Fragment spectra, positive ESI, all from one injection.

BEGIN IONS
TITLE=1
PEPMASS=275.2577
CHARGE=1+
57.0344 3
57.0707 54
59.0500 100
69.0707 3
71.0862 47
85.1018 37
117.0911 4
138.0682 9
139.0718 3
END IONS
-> C16H35O3+; most likely C16H34O3 as [M+H]+. No structure assigned. (p = 0.98). It comes off at 4.6 min. CE 35.
Structure candidates for C16H34O3 [M+H]+, most likely first: 1-(1-decoxypropan-2-yloxy)propan-2-ol, CCCCCCCCCCOCC(C)OCC(C)O 11%; CC(C)CCCC(C)CCOCC(C)OCC(C)O (in silico) 8%; something else 81%
Peak formulas, by exact mass: 117.0911 C6H13O2+; 85.1018 C6H13+; 71.0862 C5H11+; 59.0500 C3H7O+; 57.0707 C4H9+

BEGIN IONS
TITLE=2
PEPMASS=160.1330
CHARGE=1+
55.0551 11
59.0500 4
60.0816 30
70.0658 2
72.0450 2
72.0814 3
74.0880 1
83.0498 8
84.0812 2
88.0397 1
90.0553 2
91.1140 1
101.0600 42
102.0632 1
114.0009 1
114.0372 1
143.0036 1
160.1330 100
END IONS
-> Composition C8H18NO2+; not identified further. (p = 1.00). It comes off at 4.7 min. CE 35.
Peak formulas, by exact mass: 160.1330 C8H18NO2+ precursor; 101.0600 C5H9O2+ (loss of C3H9N); 90.0553 C3H8NO2+ (loss of C5H10); 84.0812 C5H10N+ (loss of C3H8O2); 83.0498 C5H7O+ (loss of C3H11NO); 72.0814 C4H10N+ (loss of C4H8O2); 72.0450 C3H6NO+ (loss of C5H12O); 70.0658 C4H8N+ (loss of C4H10O2); 60.0816 C3H10N+; 59.0500 C3H7O+; 55.0551 C4H7+

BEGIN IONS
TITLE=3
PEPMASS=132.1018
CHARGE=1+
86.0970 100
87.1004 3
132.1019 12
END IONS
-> C6H14NO2+; most likely C6H13NO2 as [M+H]+. No structure assigned. Class: Carboxylic acids and derivatives. (p = 0.99). It comes off at 4.7 min. CE 35.
Structure candidates for C6H13NO2 [M+H]+, most likely first: Leucine, CC(C)CC(N)C(=O)O 30%; Isoleucine, CCC(C)C(N)C(=O)O 8%; something else 62%
Peak formulas, by exact mass: 132.1019 C6H14NO2+ precursor; 86.0970 C5H12N+ (loss of CH2O2)

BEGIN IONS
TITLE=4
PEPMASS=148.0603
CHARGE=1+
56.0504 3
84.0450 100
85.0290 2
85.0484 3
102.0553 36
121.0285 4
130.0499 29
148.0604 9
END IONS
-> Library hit: glutamic acid; C5H9NO4; [M+H]+; NC(CCC(=O)O)C(=O)O. Isomers are not excluded. It comes off at 4.7 min. CE 35.
Peak formulas, by exact mass: 148.0604 C5H10NO4+ precursor; 130.0499 C5H8NO3+ (loss of H2O); 102.0553 C4H8NO2+ (loss of CH2O2); 85.0290 C4H5O2+ (loss of CH5NO2); 84.0450 C4H6NO+ (loss of CH2O2 + H2O); 56.0504 C3H6N+ (loss of C2H4O4)

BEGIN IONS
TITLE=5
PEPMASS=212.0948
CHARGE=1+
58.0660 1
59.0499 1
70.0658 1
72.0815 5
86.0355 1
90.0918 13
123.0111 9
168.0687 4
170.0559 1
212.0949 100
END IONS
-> Composition C7H18NO4S+; not identified further. (p = 1.00). It comes off at 4.8 min. CE 35.
Peak formulas, by exact mass: 212.0949 C7H18NO4S+ precursor; 168.0687 C5H14NO3S+ (loss of C2H4O); 123.0111 C3H7O3S+ (loss of C4H11NO); 90.0918 C4H12NO+; 72.0815 C4H10N+; 70.0658 C4H8N+; 59.0499 C3H7O+; 58.0660 C3H8N+

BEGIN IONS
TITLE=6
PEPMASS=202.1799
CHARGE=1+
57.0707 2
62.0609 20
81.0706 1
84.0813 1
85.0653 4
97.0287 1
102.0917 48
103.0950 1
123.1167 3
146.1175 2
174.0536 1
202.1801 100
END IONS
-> C11H23NO2, seen as [M+H]+. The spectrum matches 4-Hydroxy-1-(2-hydroxyethyl)-2,2,6,6-tetramethylpiperidine, CC1(C)CC(O)CC(C)(C)N1CCO (MSI level 2). It comes off at 4.8 min. CE 35.
Peak formulas, by exact mass: 202.1801 C11H24NO2+ precursor; 146.1175 C7H16NO2+ (loss of C4H8); 123.1167 C9H15+ (loss of C2H9NO2); 102.0917 C5H12NO+; 85.0653 C5H9O+; 84.0813 C5H10N+ tetrahydropyridinium (piperidine type); 81.0706 C6H9+; 62.0609 C2H8NO+

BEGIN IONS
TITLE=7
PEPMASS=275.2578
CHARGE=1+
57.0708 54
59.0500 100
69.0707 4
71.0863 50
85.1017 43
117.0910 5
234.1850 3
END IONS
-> C16H35O3+; most likely C16H34O3 as [M+H]+. No structure assigned. (p = 0.99). It comes off at 4.8 min. CE 35.
Structure candidates for C16H34O3 [M+H]+, most likely first: 1-(1-decoxypropan-2-yloxy)propan-2-ol, CCCCCCCCCCOCC(C)OCC(C)O 11%; CC(C)CCCC(C)CCOCC(C)OCC(C)O (in silico) 8%; something else 81%
Peak formulas, by exact mass: 117.0910 C6H13O2+; 85.1017 C6H13+; 71.0863 C5H11+; 69.0707 C5H9+; 59.0500 C3H7O+; 57.0708 C4H9+

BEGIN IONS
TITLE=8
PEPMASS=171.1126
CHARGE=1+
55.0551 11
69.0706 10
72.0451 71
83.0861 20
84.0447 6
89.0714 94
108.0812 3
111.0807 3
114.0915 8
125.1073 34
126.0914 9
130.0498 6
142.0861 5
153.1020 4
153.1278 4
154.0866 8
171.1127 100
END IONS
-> Composition C8H15N2O2+; not identified further. (p = 0.99). It comes off at 4.8 min. CE 35.
Peak formulas, by exact mass: 171.1127 C8H15N2O2+ precursor; 154.0866 C8H12NO2+ (loss of NH3); 142.0861 C7H12NO2+ (loss of CH3N); 126.0914 C7H12NO+ (loss of CH3NO); 125.1073 C7H13N2+ (loss of CH2O2); 114.0915 C6H12NO+ (loss of C2H3NO); 89.0714 C3H9N2O+ (loss of C5H6O); 84.0447 C4H6NO+ (loss of C4H9NO); 83.0861 C6H11+ (loss of C2H4N2O2); 72.0451 C3H6NO+ (loss of C5H9NO); 69.0706 C5H9+; 55.0551 C4H7+

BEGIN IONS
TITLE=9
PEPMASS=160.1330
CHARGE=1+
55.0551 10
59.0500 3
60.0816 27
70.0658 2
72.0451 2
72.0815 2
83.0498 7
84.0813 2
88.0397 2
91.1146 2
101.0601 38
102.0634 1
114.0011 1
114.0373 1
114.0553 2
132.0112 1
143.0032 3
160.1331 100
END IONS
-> Composition C8H18NO2+; not identified further. (p = 1.00). It comes off at 4.8 min. CE 35.
Peak formulas, by exact mass: 160.1331 C8H18NO2+ precursor; 101.0601 C5H9O2+ (loss of C3H9N); 84.0813 C5H10N+ (loss of C3H8O2); 83.0498 C5H7O+ (loss of C3H11NO); 72.0815 C4H10N+ (loss of C4H8O2); 72.0451 C3H6NO+ (loss of C5H12O); 70.0658 C4H8N+ (loss of C4H10O2); 60.0816 C3H10N+; 59.0500 C3H7O+; 55.0551 C4H7+

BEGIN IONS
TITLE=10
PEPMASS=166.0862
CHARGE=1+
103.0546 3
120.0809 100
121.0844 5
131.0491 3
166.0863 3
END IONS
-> Level 2: Phenylalanine | C9H11NO2 | [M+H]+ | c1ccccc1CC(N)C(=O)O. It comes off at 4.8 min. CE 35.
Peak formulas, by exact mass: 166.0863 C9H12NO2+ precursor; 131.0491 C9H7O+ (loss of H2O + NH3); 120.0809 C8H10N+ (loss of CH2O2); 103.0546 C8H7+ (loss of CH5NO2)

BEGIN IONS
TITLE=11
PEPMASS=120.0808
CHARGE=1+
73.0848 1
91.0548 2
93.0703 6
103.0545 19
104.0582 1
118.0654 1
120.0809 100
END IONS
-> Composition C8H10N+; not identified further. May be an in-source fragment. (p = 1.00). It comes off at 4.9 min. CE 35.
Peak formulas, by exact mass: 120.0809 C8H10N+ precursor; 103.0545 C8H7+ (loss of NH3); 93.0703 C7H9+ (loss of HCN); 91.0548 C7H7+ (loss of CH3N)

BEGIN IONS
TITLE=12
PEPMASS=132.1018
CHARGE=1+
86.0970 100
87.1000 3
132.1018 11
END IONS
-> C6H14NO2+; most likely C6H13NO2 as [M+H]+. No structure assigned. (p = 0.99). It comes off at 4.9 min. CE 35.
Structure candidates for C6H13NO2 [M+H]+, most likely first: Leucine, CC(C)CC(N)C(=O)O 50%; Isoleucine, CCC(C)C(N)C(=O)O 6%; something else 44%
Peak formulas, by exact mass: 132.1018 C6H14NO2+ precursor; 86.0970 C5H12N+ (loss of CH2O2)

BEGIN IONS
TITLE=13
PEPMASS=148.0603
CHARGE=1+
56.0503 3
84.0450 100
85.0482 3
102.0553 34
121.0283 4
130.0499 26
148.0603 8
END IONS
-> [M+H]+, C5H9NO4, NC(CCC(=O)O)C(=O)O, glutamic acid [level 2]. It comes off at 4.9 min. CE 35.
Peak formulas, by exact mass: 148.0603 C5H10NO4+ precursor; 130.0499 C5H8NO3+ (loss of H2O); 102.0553 C4H8NO2+ (loss of CH2O2); 84.0450 C4H6NO+ (loss of CH2O2 + H2O); 56.0503 C3H6N+ (loss of C2H4O4)

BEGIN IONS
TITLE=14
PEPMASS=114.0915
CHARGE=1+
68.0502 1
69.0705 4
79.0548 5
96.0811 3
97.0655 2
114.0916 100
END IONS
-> Composition C6H12NO+; not identified further. (p = 1.00). It comes off at 4.9 min. CE 35.
Peak formulas, by exact mass: 114.0916 C6H12NO+ precursor; 97.0655 C6H9O+ (loss of NH3); 96.0811 C6H10N+ (loss of H2O); 79.0548 C6H7+ (loss of H2O + NH3); 69.0705 C5H9+ (loss of CH3NO); 68.0502 C4H6N+ (loss of C2H6O)

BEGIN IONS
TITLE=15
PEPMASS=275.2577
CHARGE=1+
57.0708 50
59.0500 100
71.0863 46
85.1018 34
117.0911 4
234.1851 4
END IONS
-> C16H35O3+; most likely C16H34O3 as [M+H]+. No structure assigned. (p = 0.99). It comes off at 5.0 min. CE 35.
Structure candidates for C16H34O3 [M+H]+, most likely first: 1-(1-decoxypropan-2-yloxy)propan-2-ol, CCCCCCCCCCOCC(C)OCC(C)O 11%; CC(C)CCCC(C)CCOCC(C)OCC(C)O (in silico) 8%; something else 81%
Peak formulas, by exact mass: 85.1018 C6H13+; 71.0863 C5H11+; 59.0500 C3H7O+; 57.0708 C4H9+

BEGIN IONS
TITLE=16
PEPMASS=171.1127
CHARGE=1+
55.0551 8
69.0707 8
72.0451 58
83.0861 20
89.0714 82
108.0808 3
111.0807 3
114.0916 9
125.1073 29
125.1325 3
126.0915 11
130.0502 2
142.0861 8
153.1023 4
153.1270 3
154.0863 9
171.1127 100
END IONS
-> Composition C8H15N2O2+; not identified further. (p = 0.99). It comes off at 5.0 min. CE 35.
Peak formulas, by exact mass: 171.1127 C8H15N2O2+ precursor; 154.0863 C8H12NO2+ (loss of NH3); 153.1023 C8H13N2O+ (loss of H2O); 142.0861 C7H12NO2+ (loss of CH3N); 126.0915 C7H12NO+ (loss of CH3NO); 125.1073 C7H13N2+ (loss of CH2O2); 114.0916 C6H12NO+ (loss of C2H3NO); 89.0714 C3H9N2O+ (loss of C5H6O); 83.0861 C6H11+ (loss of C2H4N2O2); 72.0451 C3H6NO+ (loss of C5H9NO); 69.0707 C5H9+; 55.0551 C4H7+

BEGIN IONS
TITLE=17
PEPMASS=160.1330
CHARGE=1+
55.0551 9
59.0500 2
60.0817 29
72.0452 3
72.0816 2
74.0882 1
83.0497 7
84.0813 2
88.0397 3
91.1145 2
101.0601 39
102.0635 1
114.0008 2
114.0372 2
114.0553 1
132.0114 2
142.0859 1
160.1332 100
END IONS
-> Composition C8H18NO2+; not identified further. (p = 1.00). It comes off at 5.0 min. CE 35.
Peak formulas, by exact mass: 160.1332 C8H18NO2+ precursor; 101.0601 C5H9O2+ (loss of C3H9N); 88.0397 C3H6NO2+ (loss of C5H12); 84.0813 C5H10N+ (loss of C3H8O2); 83.0497 C5H7O+ (loss of C3H11NO); 72.0816 C4H10N+ (loss of C4H8O2); 72.0452 C3H6NO+ (loss of C5H12O); 60.0817 C3H10N+; 59.0500 C3H7O+; 55.0551 C4H7+

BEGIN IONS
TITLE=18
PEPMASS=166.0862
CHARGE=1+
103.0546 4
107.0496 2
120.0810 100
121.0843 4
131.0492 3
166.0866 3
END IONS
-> Phenylalanine, NC(Cc1ccccc1)C(=O)O; C9H11NO2, [M+H]+. No standard was run. Class: Carboxylic acids and derivatives. (p = 0.94). It comes off at 5.0 min. CE 35.
Structure candidates for C9H11NO2 [M+H]+, most likely first: Phenylalanine, NC(Cc1ccccc1)C(=O)O 94%; something else 6%
Peak formulas, by exact mass: 166.0866 C9H12NO2+ precursor; 120.0810 C8H10N+ phenylalanine immonium

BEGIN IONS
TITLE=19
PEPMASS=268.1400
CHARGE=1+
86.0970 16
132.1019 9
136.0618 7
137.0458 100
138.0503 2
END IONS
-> C11H18N5O3+; most likely C11H17N5O3 as [M+H]+. No structure assigned. (p = 0.90). It comes off at 5.0 min. CE 35.
Peak formulas, by exact mass: 137.0458 C5H5N4O+; 136.0618 C5H6N5+; 132.1019 C6H14NO2+; 86.0970 C5H12N+

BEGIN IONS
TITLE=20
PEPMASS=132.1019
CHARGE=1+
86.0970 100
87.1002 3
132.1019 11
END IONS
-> C6H14NO2+; most likely C6H13NO2 as [M+H]+. No structure assigned. (p = 0.99). It comes off at 5.0 min. CE 35.
Structure candidates for C6H13NO2 [M+H]+, most likely first: Leucine, CC(C)CC(N)C(=O)O 30%; Isoleucine, CCC(C)C(N)C(=O)O 8%; something else 62%
Peak formulas, by exact mass: 132.1019 C6H14NO2+ precursor; 86.0970 C5H12N+ (loss of CH2O2)

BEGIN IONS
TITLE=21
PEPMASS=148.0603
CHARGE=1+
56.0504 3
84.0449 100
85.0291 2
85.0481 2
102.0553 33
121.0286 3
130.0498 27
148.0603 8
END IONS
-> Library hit: glutamic acid; C5H9NO4; [M+H]+; NC(CCC(=O)O)C(=O)O. It comes off at 5.1 min. CE 35.
Peak formulas, by exact mass: 148.0603 C5H10NO4+ precursor; 130.0498 C5H8NO3+ (loss of H2O); 102.0553 C4H8NO2+ (loss of CH2O2); 85.0291 C4H5O2+ (loss of CH5NO2); 84.0449 C4H6NO+ (loss of CH2O2 + H2O); 56.0504 C3H6N+ (loss of C2H4O4)

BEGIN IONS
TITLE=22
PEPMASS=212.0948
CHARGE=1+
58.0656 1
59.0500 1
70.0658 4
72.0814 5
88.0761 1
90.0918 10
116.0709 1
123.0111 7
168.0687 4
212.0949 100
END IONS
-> Composition C7H18NO4S+; not identified further. Class: Organic sulfonic acids and derivatives. (p = 1.00). It comes off at 5.1 min. CE 35.
Peak formulas, by exact mass: 212.0949 C7H18NO4S+ precursor; 168.0687 C5H14NO3S+ (loss of C2H4O); 123.0111 C3H7O3S+ (loss of C4H11NO); 116.0709 C5H10NO2+ (loss of C2H8O2S); 90.0918 C4H12NO+; 88.0761 C4H10NO+; 72.0814 C4H10N+; 70.0658 C4H8N+; 59.0500 C3H7O+; 58.0656 C3H8N+

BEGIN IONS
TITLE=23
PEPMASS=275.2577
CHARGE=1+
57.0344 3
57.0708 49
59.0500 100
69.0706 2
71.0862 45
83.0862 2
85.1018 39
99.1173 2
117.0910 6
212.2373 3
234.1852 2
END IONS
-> C16H35O3+; most likely C16H34O3 as [M+H]+. No structure assigned. (p = 0.99). It comes off at 5.1 min. CE 35.
Structure candidates for C16H34O3 [M+H]+, most likely first: 1-(1-decoxypropan-2-yloxy)propan-2-ol, CCCCCCCCCCOCC(C)OCC(C)O 11%; CC(C)CCCC(C)CCOCC(C)OCC(C)O (in silico) 8%; something else 81%
Peak formulas, by exact mass: 117.0910 C6H13O2+; 85.1018 C6H13+; 71.0862 C5H11+; 59.0500 C3H7O+; 57.0708 C4H9+

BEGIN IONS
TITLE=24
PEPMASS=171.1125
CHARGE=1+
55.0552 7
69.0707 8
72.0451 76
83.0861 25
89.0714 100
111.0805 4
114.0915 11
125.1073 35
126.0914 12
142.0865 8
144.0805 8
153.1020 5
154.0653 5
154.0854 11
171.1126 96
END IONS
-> Composition C8H15N2O2+; not identified further. (p = 0.99). It comes off at 5.1 min. CE 35.
Peak formulas, by exact mass: 171.1126 C8H15N2O2+ precursor; 153.1020 C8H13N2O+ (loss of H2O); 142.0865 C7H12NO2+ (loss of CH3N); 126.0914 C7H12NO+ (loss of CH3NO); 125.1073 C7H13N2+ (loss of CH2O2); 114.0915 C6H12NO+ (loss of C2H3NO); 89.0714 C3H9N2O+ (loss of C5H6O); 83.0861 C6H11+ (loss of C2H4N2O2); 72.0451 C3H6NO+ (loss of C5H9NO); 69.0707 C5H9+; 55.0552 C4H7+

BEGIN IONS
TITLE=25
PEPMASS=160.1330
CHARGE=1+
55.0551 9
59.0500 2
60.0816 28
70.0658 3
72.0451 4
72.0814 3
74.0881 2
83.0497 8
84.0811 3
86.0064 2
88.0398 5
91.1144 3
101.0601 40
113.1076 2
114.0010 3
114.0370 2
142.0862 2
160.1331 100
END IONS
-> Composition C8H18NO2+; not identified further. (p = 1.00). It comes off at 5.2 min. CE 35.
Peak formulas, by exact mass: 160.1331 C8H18NO2+ precursor; 101.0601 C5H9O2+ (loss of C3H9N); 88.0398 C3H6NO2+ (loss of C5H12); 84.0811 C5H10N+ (loss of C3H8O2); 83.0497 C5H7O+ (loss of C3H11NO); 72.0814 C4H10N+ (loss of C4H8O2); 72.0451 C3H6NO+ (loss of C5H12O); 70.0658 C4H8N+ (loss of C4H10O2); 60.0816 C3H10N+; 59.0500 C3H7O+; 55.0551 C4H7+

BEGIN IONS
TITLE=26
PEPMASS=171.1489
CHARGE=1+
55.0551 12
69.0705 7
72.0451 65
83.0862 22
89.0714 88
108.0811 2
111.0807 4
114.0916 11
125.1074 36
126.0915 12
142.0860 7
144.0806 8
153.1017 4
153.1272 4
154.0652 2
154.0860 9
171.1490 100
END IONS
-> C9H19N2O+; most likely C9H18N2O as [M+H]+. No structure assigned. (p = 0.91). It comes off at 5.2 min. CE 35.
Structure candidates for C9H18N2O [M+H]+, most likely first: 3-Cyclohexyl-1,1-dimethylurea, CN(C)C(=O)NC1CCCCC1 17%; something else 83%
Peak formulas, by exact mass: 171.1490 C9H19N2O+ precursor; 126.0915 C7H12NO+ (loss of C2H7N); 125.1074 C7H13N2+ (loss of C2H6O); 114.0916 C6H12NO+ (loss of C3H7N); 111.0807 C7H11O+ (loss of C2H8N2); 89.0714 C3H9N2O+ (loss of C6H10); 83.0862 C6H11+ (loss of C3H8N2O); 72.0451 C3H6NO+ (loss of C6H13N); 69.0705 C5H9+; 55.0551 C4H7+

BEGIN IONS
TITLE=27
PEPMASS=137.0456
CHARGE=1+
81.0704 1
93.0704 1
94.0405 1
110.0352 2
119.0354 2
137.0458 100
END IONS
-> Composition C5H5N4O+; not identified further. (p = 1.00). It comes off at 5.2 min. CE 35.
Peak formulas, by exact mass: 137.0458 C5H5N4O+ precursor; 119.0354 C5H3N4+ (loss of H2O); 110.0352 C4H4N3O+ (loss of HCN); 94.0405 C4H4N3+ (loss of HNCO)

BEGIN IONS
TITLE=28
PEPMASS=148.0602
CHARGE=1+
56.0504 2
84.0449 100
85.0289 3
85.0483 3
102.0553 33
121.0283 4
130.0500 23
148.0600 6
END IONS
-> C5H9NO4, seen as [M+H]+. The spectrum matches glutamic acid, NC(CCC(=O)O)C(=O)O (MSI level 2). It comes off at 5.2 min. CE 35.
Peak formulas, by exact mass: 148.0600 C5H10NO4+ precursor; 130.0500 C5H8NO3+ (loss of H2O); 102.0553 C4H8NO2+ (loss of CH2O2); 85.0289 C4H5O2+ (loss of CH5NO2); 84.0449 C4H6NO+ (loss of CH2O2 + H2O); 56.0504 C3H6N+ (loss of C2H4O4)

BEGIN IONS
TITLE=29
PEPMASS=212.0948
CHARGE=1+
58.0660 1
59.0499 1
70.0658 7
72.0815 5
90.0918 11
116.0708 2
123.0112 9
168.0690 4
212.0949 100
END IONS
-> Composition C7H18NO4S+; not identified further. (p = 1.00). It comes off at 5.3 min. CE 35.
Structure candidates for C7H17NO4S [M+H]+, most likely first: C[N+](C)(CCO)CCCS(=O)(=O)[O-] 30%; something else 70%
Peak formulas, by exact mass: 212.0949 C7H18NO4S+ precursor; 168.0690 C5H14NO3S+ (loss of C2H4O); 123.0112 C3H7O3S+ (loss of C4H11NO); 116.0708 C5H10NO2+ (loss of C2H8O2S); 90.0918 C4H12NO+; 72.0815 C4H10N+; 70.0658 C4H8N+; 59.0499 C3H7O+; 58.0660 C3H8N+

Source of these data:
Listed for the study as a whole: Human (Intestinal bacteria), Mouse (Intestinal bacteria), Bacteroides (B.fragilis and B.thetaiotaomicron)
MS platform: Thermo Q-Exactive HF
Preparation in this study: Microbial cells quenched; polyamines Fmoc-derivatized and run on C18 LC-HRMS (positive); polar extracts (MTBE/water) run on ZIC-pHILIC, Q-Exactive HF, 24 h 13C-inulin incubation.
Material: microbial cells
Time: 24 h
Treatment: 13C-labelled inulin tracer
Method: HILIC-HRMS
Sample: sample source: Human feces
Title: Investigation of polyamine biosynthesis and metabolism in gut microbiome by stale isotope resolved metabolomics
